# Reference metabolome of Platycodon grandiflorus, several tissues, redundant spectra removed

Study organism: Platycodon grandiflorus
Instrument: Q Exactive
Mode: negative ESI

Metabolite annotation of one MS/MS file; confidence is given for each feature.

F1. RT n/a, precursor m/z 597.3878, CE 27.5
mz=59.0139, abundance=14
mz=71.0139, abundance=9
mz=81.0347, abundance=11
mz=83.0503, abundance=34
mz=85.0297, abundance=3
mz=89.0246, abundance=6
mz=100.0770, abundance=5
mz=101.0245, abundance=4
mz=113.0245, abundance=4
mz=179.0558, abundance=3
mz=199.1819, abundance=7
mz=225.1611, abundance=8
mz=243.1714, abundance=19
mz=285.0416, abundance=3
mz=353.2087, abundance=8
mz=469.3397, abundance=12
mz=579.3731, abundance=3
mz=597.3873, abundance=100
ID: Ion formula C30H53N4O8-; adduct and structure open. Class: Fatty Acyls. Confidence 1.00.
Fragment ions: 59.0139 C2H3O2-; 71.0139 C3H3O2-; 81.0347 C5H5O-; 83.0503 C5H7O-; 85.0297 C4H5O2-; 89.0246 C3H5O3-; 100.0770 C5H10NO-; 101.0245 C4H5O3-; 113.0245 C5H5O3-; 179.0558 C6H11O6-; 199.1819 C11H23N2O-; 225.1611 C12H21N2O2-; 243.1714 C12H23N2O3-; 353.2087 C18H29N2O5-; 469.3397 C24H45N4O5-; 597.3873 precursor

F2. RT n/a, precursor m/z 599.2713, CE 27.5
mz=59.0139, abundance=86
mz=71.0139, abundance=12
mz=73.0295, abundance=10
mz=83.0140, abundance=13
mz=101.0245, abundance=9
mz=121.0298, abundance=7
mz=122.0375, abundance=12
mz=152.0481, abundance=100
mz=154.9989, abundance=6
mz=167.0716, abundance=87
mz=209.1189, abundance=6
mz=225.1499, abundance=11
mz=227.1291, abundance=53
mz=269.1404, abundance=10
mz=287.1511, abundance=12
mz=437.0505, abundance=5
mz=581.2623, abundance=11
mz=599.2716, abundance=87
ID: Best ion formula, uncertain: C29H43O13-. Confidence 0.83.
Fragment ions: 59.0139 C2H3O2-; 71.0139 C3H3O2-; 73.0295 C3H5O2-; 83.0140 C4H3O2-; 101.0245 C4H5O3-; 121.0298 C7H5O2-; 122.0375 C7H6O2-•; 152.0481 C8H8O3-•; 167.0716 C9H11O3-; 209.1189 C12H17O3-; 225.1499 C13H21O3-; 227.1291 C12H19O4-; 269.1404 C14H21O5-; 287.1511 C14H23O6-; 581.2623 C29H41O12- (H2O lost); 599.2716 precursor

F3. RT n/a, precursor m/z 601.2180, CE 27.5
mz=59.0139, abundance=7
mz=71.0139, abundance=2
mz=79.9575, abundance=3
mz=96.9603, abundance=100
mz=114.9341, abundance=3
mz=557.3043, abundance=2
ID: No confident match or formula.

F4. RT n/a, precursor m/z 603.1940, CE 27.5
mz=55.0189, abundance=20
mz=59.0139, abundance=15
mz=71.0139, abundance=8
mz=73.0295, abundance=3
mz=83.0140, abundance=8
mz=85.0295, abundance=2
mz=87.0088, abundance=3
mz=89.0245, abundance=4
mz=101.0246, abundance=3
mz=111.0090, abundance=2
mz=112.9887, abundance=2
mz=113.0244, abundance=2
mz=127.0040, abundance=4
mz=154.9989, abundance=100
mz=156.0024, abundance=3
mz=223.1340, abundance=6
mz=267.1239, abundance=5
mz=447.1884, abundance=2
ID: Best ion formula, uncertain: C26H35O16-. Confidence 0.61.
Fragment ions: 55.0189 C3H3O-; 59.0139 C2H3O2-; 71.0139 C3H3O2-; 83.0140 C4H3O2-; 89.0245 C3H5O3-; 127.0040 C5H3O4-; 223.1340 C13H19O3-; 267.1239 C14H19O5-

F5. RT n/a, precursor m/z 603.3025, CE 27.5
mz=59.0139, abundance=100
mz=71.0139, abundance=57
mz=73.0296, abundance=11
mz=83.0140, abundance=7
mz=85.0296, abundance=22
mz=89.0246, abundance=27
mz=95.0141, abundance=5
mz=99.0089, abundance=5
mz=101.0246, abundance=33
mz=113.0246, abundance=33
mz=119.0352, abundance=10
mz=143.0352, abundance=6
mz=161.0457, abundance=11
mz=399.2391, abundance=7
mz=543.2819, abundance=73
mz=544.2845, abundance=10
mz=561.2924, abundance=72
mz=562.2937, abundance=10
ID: Ion formula C29H47O13-; adduct and structure open. Confidence 0.99.
Fragment ions: 59.0139 C2H3O2-; 71.0139 C3H3O2-; 73.0296 C3H5O2-; 83.0140 C4H3O2-; 85.0296 C4H5O2-; 89.0246 C3H5O3-; 95.0141 C5H3O2-; 99.0089 C4H3O3-; 101.0246 C4H5O3-; 113.0246 C5H5O3-; 119.0352 C4H7O4-; 143.0352 C6H7O4-; 161.0457 C6H9O5-; 399.2391 C21H35O7-; 543.2819 C27H43O11- (C2H4O2 lost); 561.2924 C27H45O12- (C2H2O lost)

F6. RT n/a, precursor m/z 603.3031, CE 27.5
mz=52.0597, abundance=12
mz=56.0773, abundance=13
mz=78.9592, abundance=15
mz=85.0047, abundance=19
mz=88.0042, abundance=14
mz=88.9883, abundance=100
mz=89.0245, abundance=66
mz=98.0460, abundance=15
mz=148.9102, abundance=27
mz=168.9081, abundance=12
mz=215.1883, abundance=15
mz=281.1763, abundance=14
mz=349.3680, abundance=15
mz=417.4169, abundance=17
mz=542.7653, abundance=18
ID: Not annotated.

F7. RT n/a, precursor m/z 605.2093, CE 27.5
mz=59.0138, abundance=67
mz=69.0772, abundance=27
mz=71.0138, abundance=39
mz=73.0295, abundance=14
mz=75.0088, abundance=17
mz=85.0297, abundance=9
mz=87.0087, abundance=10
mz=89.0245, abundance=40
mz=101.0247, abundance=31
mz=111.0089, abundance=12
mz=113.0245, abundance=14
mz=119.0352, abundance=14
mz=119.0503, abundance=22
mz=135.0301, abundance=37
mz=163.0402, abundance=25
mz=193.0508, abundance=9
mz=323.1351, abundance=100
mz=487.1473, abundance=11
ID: Best ion formula, uncertain: C26H37O16-. Confidence 0.79.
Fragment ions: 59.0138 C2H3O2-; 71.0138 C3H3O2-; 73.0295 C3H5O2-; 75.0088 C2H3O3-; 85.0297 C4H5O2-; 87.0087 C3H3O3-; 89.0245 C3H5O3-; 101.0247 C4H5O3-; 111.0089 C5H3O3-; 113.0245 C5H5O3-; 119.0352 C4H7O4-; 119.0503 C8H7O-; 135.0301 C4H7O5-; 163.0402 C9H7O3-; 193.0508 C10H9O4-; 323.1351 C13H23O9-; 487.1473 C21H27O13-

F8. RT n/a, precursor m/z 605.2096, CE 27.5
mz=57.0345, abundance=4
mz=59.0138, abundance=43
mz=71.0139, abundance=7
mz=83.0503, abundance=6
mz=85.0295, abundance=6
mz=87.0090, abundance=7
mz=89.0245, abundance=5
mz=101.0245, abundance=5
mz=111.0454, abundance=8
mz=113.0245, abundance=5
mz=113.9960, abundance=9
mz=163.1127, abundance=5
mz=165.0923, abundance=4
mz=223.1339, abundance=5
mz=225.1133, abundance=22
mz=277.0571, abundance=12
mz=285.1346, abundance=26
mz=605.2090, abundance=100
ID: The ion is best explained as C26H37O16-.
Fragment ions: 57.0345 C3H5O-; 59.0138 C2H3O2-; 71.0139 C3H3O2-; 83.0503 C5H7O-; 85.0295 C4H5O2-; 87.0090 C3H3O3-; 89.0245 C3H5O3-; 101.0245 C4H5O3-; 111.0454 C6H7O2-; 113.0245 C5H5O3-; 113.9960 C4H2O4-•; 163.1127 C11H15O-; 165.0923 C10H13O2-; 223.1339 C13H19O3-; 225.1133 C12H17O4-; 277.0571 C10H13O9-; 285.1346 C14H21O6-; 605.2090 precursor

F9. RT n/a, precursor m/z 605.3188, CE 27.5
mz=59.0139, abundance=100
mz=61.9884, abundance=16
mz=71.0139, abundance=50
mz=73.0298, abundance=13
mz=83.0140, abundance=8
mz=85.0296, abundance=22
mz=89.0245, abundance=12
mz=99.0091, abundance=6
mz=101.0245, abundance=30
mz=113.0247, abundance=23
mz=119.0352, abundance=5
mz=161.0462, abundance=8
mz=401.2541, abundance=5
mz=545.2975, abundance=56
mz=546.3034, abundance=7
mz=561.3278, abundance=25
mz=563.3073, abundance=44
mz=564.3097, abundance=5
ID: Ion formula C29H49O13-; adduct and structure open. Confidence 0.96.
Fragment ions: 59.0139 C2H3O2-; 71.0139 C3H3O2-; 73.0298 C3H5O2-; 83.0140 C4H3O2-; 85.0296 C4H5O2-; 89.0245 C3H5O3-; 99.0091 C4H3O3-; 101.0245 C4H5O3-; 113.0247 C5H5O3-; 119.0352 C4H7O4-; 161.0462 C6H9O5-; 545.2975 C27H45O11- (C2H4O2 lost); 561.3278 C28H49O11- (CO2 lost); 563.3073 C27H47O12- (C2H2O lost)

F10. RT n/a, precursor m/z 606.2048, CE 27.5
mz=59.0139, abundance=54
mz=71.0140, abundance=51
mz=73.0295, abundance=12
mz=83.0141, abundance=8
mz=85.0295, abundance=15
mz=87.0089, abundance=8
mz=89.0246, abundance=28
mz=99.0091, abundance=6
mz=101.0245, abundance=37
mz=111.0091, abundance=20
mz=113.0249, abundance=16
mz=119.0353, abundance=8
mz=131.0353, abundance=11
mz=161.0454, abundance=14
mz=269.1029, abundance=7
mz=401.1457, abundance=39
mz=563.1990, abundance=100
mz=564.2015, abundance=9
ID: Level 4: C25H36NO16-.
Fragment ions: 59.0139 C2H3O2-; 71.0140 C3H3O2-; 73.0295 C3H5O2-; 83.0141 C4H3O2-; 85.0295 C4H5O2-; 87.0089 C3H3O3-; 89.0246 C3H5O3-; 99.0091 C4H3O3-; 101.0245 C4H5O3-; 111.0091 C5H3O3-; 113.0249 C5H5O3-; 119.0353 C4H7O4-; 131.0353 C5H7O4-; 161.0454 C6H9O5-; 269.1029 C13H17O6-; 401.1457 C18H25O10-; 563.1990 C24H35O15- (HNCO lost)

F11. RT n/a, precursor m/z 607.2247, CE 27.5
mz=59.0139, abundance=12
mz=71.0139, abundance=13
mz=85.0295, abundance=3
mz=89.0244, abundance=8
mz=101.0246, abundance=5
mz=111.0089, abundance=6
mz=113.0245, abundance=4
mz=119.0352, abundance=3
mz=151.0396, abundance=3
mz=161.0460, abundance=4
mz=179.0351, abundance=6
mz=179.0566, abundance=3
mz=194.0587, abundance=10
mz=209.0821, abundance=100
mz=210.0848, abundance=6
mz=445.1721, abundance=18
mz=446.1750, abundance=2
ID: Ion C26H39O16-, likely [M-H]- of C26H40O16; structure open. Confidence 0.99.
Fragment ions: 59.0139 C2H3O2-; 71.0139 C3H3O2-; 89.0244 C3H5O3-; 101.0246 C4H5O3-; 111.0089 C5H3O3-; 113.0245 C5H5O3-; 161.0460 C6H9O5-; 179.0351 C9H7O4-; 209.0821 C11H13O4-; 445.1721 C20H29O11-

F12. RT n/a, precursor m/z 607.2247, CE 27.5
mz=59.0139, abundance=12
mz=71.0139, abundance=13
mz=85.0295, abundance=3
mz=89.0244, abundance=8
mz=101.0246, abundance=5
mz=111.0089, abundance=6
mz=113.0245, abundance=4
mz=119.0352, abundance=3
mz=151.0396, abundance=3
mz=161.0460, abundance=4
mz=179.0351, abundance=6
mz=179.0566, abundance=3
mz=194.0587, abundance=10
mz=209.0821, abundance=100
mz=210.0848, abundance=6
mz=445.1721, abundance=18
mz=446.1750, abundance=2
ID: Ion C26H39O16-, likely [M-H]- of C26H40O16; structure open. Confidence 0.99.
Fragment ions: 59.0139 C2H3O2-; 71.0139 C3H3O2-; 89.0244 C3H5O3-; 101.0246 C4H5O3-; 111.0089 C5H3O3-; 113.0245 C5H5O3-; 161.0460 C6H9O5-; 179.0351 C9H7O4-; 209.0821 C11H13O4-; 445.1721 C20H29O11-

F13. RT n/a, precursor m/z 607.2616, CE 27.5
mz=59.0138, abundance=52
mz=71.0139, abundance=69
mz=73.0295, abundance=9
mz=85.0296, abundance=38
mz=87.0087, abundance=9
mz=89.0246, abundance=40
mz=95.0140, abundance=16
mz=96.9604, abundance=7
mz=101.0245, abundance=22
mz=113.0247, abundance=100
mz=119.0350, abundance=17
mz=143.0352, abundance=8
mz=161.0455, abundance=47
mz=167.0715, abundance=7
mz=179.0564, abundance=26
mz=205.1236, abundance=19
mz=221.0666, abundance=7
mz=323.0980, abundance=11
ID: Ion C27H43O15-, likely [M+CH3COO]- of C25H40O13; structure open. Confidence 0.77.
Fragment ions: 59.0138 C2H3O2-; 71.0139 C3H3O2-; 73.0295 C3H5O2-; 85.0296 C4H5O2-; 87.0087 C3H3O3-; 89.0246 C3H5O3-; 95.0140 C5H3O2-; 101.0245 C4H5O3-; 113.0247 C5H5O3-; 119.0350 C4H7O4-; 143.0352 C6H7O4-; 161.0455 C6H9O5-; 167.0715 C9H11O3-; 179.0564 C6H11O6-; 205.1236 C13H17O2-; 221.0666 C8H13O7-

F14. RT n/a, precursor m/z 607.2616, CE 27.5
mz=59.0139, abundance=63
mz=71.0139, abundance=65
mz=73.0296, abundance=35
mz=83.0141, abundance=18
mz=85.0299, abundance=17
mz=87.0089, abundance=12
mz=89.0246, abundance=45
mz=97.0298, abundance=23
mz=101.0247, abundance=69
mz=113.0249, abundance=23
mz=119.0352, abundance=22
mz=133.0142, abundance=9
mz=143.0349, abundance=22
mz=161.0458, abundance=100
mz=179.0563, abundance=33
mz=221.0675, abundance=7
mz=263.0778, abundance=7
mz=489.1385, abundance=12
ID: Ion C27H43O15-, likely [M+CH3COO]- of C25H40O13; structure open. Confidence 0.77.
Fragment ions: 59.0139 C2H3O2-; 71.0139 C3H3O2-; 73.0296 C3H5O2-; 83.0141 C4H3O2-; 85.0299 C4H5O2-; 87.0089 C3H3O3-; 89.0246 C3H5O3-; 97.0298 C5H5O2-; 101.0247 C4H5O3-; 113.0249 C5H5O3-; 119.0352 C4H7O4-; 133.0142 C4H5O5-; 143.0349 C6H7O4-; 161.0458 C6H9O5-; 179.0563 C6H11O6-; 221.0675 C8H13O7-; 263.0778 C10H15O8-

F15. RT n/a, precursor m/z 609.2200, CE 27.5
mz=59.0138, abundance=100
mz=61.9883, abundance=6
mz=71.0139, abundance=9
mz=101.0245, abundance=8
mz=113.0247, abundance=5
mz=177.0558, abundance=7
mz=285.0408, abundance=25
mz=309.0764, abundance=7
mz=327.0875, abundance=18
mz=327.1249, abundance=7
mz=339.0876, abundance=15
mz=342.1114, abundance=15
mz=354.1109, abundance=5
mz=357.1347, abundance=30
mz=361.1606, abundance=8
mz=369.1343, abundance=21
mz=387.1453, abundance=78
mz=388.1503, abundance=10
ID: Ion C29H37O14-, likely [M+CH3COO]- of C27H34O12; structure open. Confidence 0.98.
Fragment ions: 59.0138 C2H3O2-; 71.0139 C3H3O2-; 101.0245 C4H5O3-; 113.0247 C5H5O3-; 177.0558 C10H9O3-; 285.0408 C15H9O6-; 327.0875 C18H15O6-; 327.1249 C19H19O5-; 339.0876 C19H15O6-; 342.1114 C19H18O6-•; 357.1347 C20H21O6-; 369.1343 C21H21O6-; 387.1453 C21H23O7-

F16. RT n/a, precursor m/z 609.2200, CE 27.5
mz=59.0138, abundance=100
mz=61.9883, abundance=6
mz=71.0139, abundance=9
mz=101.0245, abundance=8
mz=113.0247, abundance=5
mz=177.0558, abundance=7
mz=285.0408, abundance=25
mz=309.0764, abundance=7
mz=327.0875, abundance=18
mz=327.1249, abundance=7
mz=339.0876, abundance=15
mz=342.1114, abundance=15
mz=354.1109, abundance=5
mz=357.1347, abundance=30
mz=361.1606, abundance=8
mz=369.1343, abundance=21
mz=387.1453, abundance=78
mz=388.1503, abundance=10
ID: Ion C29H37O14-, likely [M+CH3COO]- of C27H34O12; structure open. Confidence 0.98.
Fragment ions: 59.0138 C2H3O2-; 71.0139 C3H3O2-; 101.0245 C4H5O3-; 113.0247 C5H5O3-; 177.0558 C10H9O3-; 285.0408 C15H9O6-; 327.0875 C18H15O6-; 327.1249 C19H19O5-; 339.0876 C19H15O6-; 342.1114 C19H18O6-•; 357.1347 C20H21O6-; 369.1343 C21H21O6-; 387.1453 C21H23O7-

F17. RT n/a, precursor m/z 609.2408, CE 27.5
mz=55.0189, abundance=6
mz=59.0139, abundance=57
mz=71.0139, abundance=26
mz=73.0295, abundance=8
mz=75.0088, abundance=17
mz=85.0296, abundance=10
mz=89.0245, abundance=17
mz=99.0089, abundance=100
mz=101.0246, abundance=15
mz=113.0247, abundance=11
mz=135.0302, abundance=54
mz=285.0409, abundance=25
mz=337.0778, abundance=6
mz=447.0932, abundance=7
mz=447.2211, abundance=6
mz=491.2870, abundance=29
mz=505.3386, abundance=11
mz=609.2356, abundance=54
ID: No confident match or formula.

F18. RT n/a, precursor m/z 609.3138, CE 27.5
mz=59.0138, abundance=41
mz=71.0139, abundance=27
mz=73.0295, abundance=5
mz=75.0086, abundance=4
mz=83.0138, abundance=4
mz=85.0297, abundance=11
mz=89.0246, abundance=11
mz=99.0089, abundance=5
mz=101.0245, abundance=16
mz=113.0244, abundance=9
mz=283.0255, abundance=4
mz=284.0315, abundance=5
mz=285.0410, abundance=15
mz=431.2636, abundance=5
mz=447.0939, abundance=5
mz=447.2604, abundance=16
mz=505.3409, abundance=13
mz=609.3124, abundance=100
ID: Ion C28H49O14-, likely [M-H]- of C28H50O14; structure open. Confidence 0.92.
Fragment ions: 59.0138 C2H3O2-; 71.0139 C3H3O2-; 73.0295 C3H5O2-; 75.0086 C2H3O3-; 83.0138 C4H3O2-; 85.0297 C4H5O2-; 89.0246 C3H5O3-; 99.0089 C4H3O3-; 101.0245 C4H5O3-; 113.0244 C5H5O3-; 285.0410 C15H9O6-; 447.2604 C22H39O9-; 609.3124 precursor

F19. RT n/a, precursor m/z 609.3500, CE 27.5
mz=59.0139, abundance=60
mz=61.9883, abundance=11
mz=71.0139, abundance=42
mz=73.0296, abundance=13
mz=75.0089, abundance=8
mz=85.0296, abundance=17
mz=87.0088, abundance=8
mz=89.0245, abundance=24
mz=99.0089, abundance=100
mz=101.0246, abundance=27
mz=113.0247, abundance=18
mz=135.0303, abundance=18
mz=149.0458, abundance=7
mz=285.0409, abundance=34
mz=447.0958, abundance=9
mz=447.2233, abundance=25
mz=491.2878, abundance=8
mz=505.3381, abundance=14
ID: Ion formula C29H53O13-; adduct and structure open. Confidence 0.91.
Fragment ions: 59.0139 C2H3O2-; 71.0139 C3H3O2-; 73.0296 C3H5O2-; 75.0089 C2H3O3-; 85.0296 C4H5O2-; 87.0088 C3H3O3-; 89.0245 C3H5O3-; 99.0089 C4H3O3-; 101.0246 C4H5O3-; 113.0247 C5H5O3-; 135.0303 C4H7O5-; 149.0458 C5H9O5-; 285.0409 C15H9O6-; 447.2233 C21H35O10-; 491.2878 C24H43O10-; 505.3381 C26H49O9-

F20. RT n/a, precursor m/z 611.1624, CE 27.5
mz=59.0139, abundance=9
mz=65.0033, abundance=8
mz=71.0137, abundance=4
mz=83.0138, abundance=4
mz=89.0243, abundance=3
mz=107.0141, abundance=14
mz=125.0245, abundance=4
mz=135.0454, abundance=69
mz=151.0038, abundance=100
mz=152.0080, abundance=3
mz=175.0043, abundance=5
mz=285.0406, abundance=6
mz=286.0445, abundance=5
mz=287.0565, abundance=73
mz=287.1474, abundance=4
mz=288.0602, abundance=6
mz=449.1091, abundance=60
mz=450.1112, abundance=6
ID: Ion C27H31O16-, likely [M-H]- of C27H32O16; structure open. Class: Flavonoids. Confidence 0.99.
Chance of each structure for C27H32O16 [M-H]-: 5% eriodictoyl-7-O-sophoroside, O=C1CC(c2ccc(O)c(O)c2)Oc2cc(OC3OC(CO)C(O)C(O)C3OC3OC(CO)C(O)C(O)C3O)cc(O)c21; 5% O=C1CC(c2ccc(O)c(OC3OC(CO)C(O)C(O)C3O)c2)Oc2cc(OC3OC(CO)C(O)C(O)C3O)cc(O)c21 (in silico); 4% O=C1CC(c2ccc(OC3OC(CO)C(O)C(O)C3O)c(O)c2)Oc2cc(OC3OC(CO)C(O)C(O)C3O)cc(O)c21; 86% something else
Fragment ions: 59.0139 C2H3O2-; 65.0033 C4HO-; 83.0138 C4H3O2-; 125.0245 C6H5O3-; 135.0454 C8H7O2-; 285.0406 C15H9O6-; 287.0565 C15H11O6-; 449.1091 C21H21O11-

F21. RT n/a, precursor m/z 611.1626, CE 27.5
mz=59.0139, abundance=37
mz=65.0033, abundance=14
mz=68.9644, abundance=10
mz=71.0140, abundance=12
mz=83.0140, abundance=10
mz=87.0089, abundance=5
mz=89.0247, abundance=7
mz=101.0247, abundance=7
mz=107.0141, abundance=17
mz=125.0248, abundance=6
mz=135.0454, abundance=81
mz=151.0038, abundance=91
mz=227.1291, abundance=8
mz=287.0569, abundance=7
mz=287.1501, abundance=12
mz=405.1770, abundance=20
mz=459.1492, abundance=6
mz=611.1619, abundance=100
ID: Ion C27H31O16-, likely [M-H]- of C27H32O16; structure open. Confidence 0.97.
Chance of each structure for C27H32O16 [M-H]-: 9% O=C1CC(c2ccc(OC3OC(CO)C(O)C(O)C3OC3OC(CO)C(O)C(O)C3O)c(O)c2)Oc2cc(O)cc(O)c21 (in silico); 6% O=C1CC(c2ccc(O)c(OC3OC(CO)C(O)C(O)C3OC3OC(CO)C(O)C(O)C3O)c2)Oc2cc(O)cc(O)c21 (in silico); 4% eriodictoyl-7-O-sophoroside, O=C1CC(c2ccc(O)c(O)c2)Oc2cc(OC3OC(CO)C(O)C(O)C3OC3OC(CO)C(O)C(O)C3O)cc(O)c21; 81% something else
Fragment ions: 59.0139 C2H3O2-; 65.0033 C4HO-; 71.0140 C3H3O2-; 83.0140 C4H3O2-; 87.0089 C3H3O3-; 89.0247 C3H5O3-; 101.0247 C4H5O3-; 125.0248 C6H5O3-; 135.0454 C8H7O2-; 227.1291 C12H19O4-; 287.0569 C15H11O6-; 287.1501 C14H23O6-; 611.1619 precursor

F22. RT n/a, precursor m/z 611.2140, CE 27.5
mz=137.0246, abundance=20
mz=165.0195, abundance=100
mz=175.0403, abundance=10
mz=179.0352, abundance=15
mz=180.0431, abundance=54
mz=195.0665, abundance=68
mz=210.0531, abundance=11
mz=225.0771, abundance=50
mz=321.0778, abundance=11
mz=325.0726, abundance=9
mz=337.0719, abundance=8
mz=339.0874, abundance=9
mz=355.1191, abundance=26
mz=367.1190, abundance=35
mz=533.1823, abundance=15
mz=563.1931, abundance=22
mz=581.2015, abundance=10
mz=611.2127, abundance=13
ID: Ion C32H35O12-, likely [M-H]- of C32H36O12; structure open. Confidence 0.98.
Chance of each structure for C32H36O12 [M-H]-: 16% COc1cc(C(O)C(CO)Oc2c(OC)cc(C3Oc4c(OC)cc(C=CC=O)cc4C3CO)cc2OC)cc(OC)c1O (in silico); 84% something else
Fragment ions: 137.0246 C7H5O3-; 165.0195 C8H5O4-; 175.0403 C10H7O3-; 179.0352 C9H7O4-; 180.0431 C9H8O4-•; 195.0665 C10H11O4-; 210.0531 C10H10O5-•; 225.0771 C11H13O5-; 321.0778 C19H13O5-; 325.0726 C18H13O6-; 337.0719 C19H13O6-; 339.0874 C19H15O6-; 355.1191 C20H19O6-; 367.1190 C21H19O6-; 533.1823 C30H29O9- (C2H6O3 lost); 563.1931 C31H31O10- (CH4O2 lost); 611.2127 precursor

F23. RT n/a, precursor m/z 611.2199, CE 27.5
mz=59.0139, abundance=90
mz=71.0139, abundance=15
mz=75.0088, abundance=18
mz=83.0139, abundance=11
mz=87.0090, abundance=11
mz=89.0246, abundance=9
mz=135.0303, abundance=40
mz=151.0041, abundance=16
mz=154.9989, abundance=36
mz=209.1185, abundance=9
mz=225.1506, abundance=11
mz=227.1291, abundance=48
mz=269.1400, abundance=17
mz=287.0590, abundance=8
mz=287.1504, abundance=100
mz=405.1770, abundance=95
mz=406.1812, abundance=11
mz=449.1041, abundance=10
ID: Best ion formula, uncertain: C25H39O17-. Confidence 0.76.
Fragment ions: 59.0139 C2H3O2-; 71.0139 C3H3O2-; 75.0088 C2H3O3-; 83.0139 C4H3O2-; 87.0090 C3H3O3-; 89.0246 C3H5O3-; 135.0303 C4H7O5-; 209.1185 C12H17O3-; 225.1506 C13H21O3-; 227.1291 C12H19O4-; 269.1400 C14H21O5-; 287.1504 C14H23O6-; 405.1770 C18H29O10-

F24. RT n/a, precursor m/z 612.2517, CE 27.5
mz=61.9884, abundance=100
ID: Precursor ion composition C25H42NO16-; no structure assigned.

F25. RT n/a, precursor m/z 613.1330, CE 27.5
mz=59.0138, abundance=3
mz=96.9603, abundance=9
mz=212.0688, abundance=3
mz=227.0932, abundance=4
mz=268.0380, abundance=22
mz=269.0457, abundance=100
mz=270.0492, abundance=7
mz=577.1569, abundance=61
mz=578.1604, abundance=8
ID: [M+Cl]- of C27H30O14: Rhoifolin, CC1OC(OC2C(Oc3cc(O)c4c(=O)cc(-c5ccc(O)cc5)oc4c3)OC(CO)C(O)C2O)C(O)C(O)C1O, or an isomer much like it. Class: Flavonoids. Confidence 0.92.
Chance of each structure for C27H30O14 [M+Cl]-: 48% Rhoifolin, CC1OC(OC2C(Oc3cc(O)c4c(=O)cc(-c5ccc(O)cc5)oc4c3)OC(CO)C(O)C2O)C(O)C(O)C1O; 18% Isorhoifolin, CC1OC(OCC2OC(Oc3cc(O)c4c(=O)cc(-c5ccc(O)cc5)oc4c3)C(O)C(O)C2O)C(O)C(O)C1O; 7% CC1OC(Oc2ccc(-c3cc(=O)c4c(O)cc(OC5OC(CO)C(O)C(O)C5O)cc4o3)cc2)C(O)C(O)C1O; 27% something else
Fragment ions: 268.0380 C15H8O5-•; 269.0457 C15H9O5-; 577.1569 C27H29O14- (HCl lost)

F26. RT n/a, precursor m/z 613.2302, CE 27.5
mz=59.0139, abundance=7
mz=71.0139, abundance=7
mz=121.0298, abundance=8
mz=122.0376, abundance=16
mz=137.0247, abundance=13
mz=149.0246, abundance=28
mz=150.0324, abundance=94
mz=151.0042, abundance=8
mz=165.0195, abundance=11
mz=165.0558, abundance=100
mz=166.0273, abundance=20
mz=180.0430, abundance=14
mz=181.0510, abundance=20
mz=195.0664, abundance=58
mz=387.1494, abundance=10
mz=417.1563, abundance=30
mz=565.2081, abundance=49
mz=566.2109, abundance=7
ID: Ion formula C32H37O12-; adduct and structure open. Class: Furanoid lignans. Confidence 1.00.
Fragment ions: 59.0139 C2H3O2-; 71.0139 C3H3O2-; 121.0298 C7H5O2-; 122.0376 C7H6O2-•; 137.0247 C7H5O3-; 149.0246 C8H5O3-; 150.0324 C8H6O3-•; 165.0195 C8H5O4-; 165.0558 C9H9O3-; 166.0273 C8H6O4-•; 180.0430 C9H8O4-•; 181.0510 C9H9O4-; 195.0664 C10H11O4-; 417.1563 C22H25O8-; 565.2081 C31H33O10- (CH4O2 lost)

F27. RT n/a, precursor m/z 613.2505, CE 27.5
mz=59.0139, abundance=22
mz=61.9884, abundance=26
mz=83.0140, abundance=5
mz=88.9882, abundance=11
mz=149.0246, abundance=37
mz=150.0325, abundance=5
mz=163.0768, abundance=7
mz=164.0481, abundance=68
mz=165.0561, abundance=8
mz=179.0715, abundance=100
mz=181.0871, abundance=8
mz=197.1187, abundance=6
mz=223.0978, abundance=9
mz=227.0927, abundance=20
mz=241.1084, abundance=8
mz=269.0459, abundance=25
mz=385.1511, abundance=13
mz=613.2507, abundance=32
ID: Best ion formula, uncertain: C29H41O14-. Confidence 0.78.
Fragment ions: 59.0139 C2H3O2-; 83.0140 C4H3O2-; 88.9882 C2HO4-; 149.0246 C8H5O3-; 163.0768 C10H11O2-; 164.0481 C9H8O3-•; 165.0561 C9H9O3-; 179.0715 C10H11O3-; 181.0871 C10H13O3-; 197.1187 C11H17O3-; 223.0978 C12H15O4-; 227.0927 C11H15O5-; 241.1084 C12H17O5-; 269.0459 C15H9O5-; 385.1511 C18H25O9-; 613.2507 precursor

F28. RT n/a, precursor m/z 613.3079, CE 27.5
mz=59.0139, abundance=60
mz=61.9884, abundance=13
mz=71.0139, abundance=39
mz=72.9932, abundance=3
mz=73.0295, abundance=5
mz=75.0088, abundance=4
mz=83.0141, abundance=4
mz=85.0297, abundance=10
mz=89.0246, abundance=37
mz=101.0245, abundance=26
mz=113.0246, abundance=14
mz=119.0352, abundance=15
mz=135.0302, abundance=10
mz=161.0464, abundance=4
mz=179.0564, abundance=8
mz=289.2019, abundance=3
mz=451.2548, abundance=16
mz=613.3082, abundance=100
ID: Ion formula C27H49O15-; adduct and structure open. Class: Fatty Acyls. Confidence 0.99.
Fragment ions: 59.0139 C2H3O2-; 71.0139 C3H3O2-; 72.9932 C2HO3-; 73.0295 C3H5O2-; 75.0088 C2H3O3-; 83.0141 C4H3O2-; 85.0297 C4H5O2-; 89.0246 C3H5O3-; 101.0245 C4H5O3-; 113.0246 C5H5O3-; 119.0352 C4H7O4-; 135.0302 C4H7O5-; 161.0464 C6H9O5-; 179.0564 C6H11O6-; 289.2019 C15H29O5-; 451.2548 C21H39O10-; 613.3082 precursor

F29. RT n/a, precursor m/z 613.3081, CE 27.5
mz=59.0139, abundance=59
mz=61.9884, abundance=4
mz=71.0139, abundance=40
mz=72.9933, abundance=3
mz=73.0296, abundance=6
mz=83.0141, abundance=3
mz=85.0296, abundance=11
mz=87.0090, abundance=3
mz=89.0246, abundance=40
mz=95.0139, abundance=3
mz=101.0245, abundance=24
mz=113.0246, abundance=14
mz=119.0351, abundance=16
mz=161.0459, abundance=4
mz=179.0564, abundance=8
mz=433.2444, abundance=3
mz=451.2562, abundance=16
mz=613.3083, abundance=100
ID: Ion C27H49O15-, likely [M-H]- of C27H50O15; structure open. Class: Fatty Acyls. Confidence 0.98.
Fragment ions: 59.0139 C2H3O2-; 71.0139 C3H3O2-; 72.9933 C2HO3-; 73.0296 C3H5O2-; 83.0141 C4H3O2-; 85.0296 C4H5O2-; 87.0090 C3H3O3-; 89.0246 C3H5O3-; 95.0139 C5H3O2-; 101.0245 C4H5O3-; 113.0246 C5H5O3-; 119.0351 C4H7O4-; 161.0459 C6H9O5-; 179.0564 C6H11O6-; 433.2444 C21H37O9-; 451.2562 C21H39O10-; 613.3083 precursor
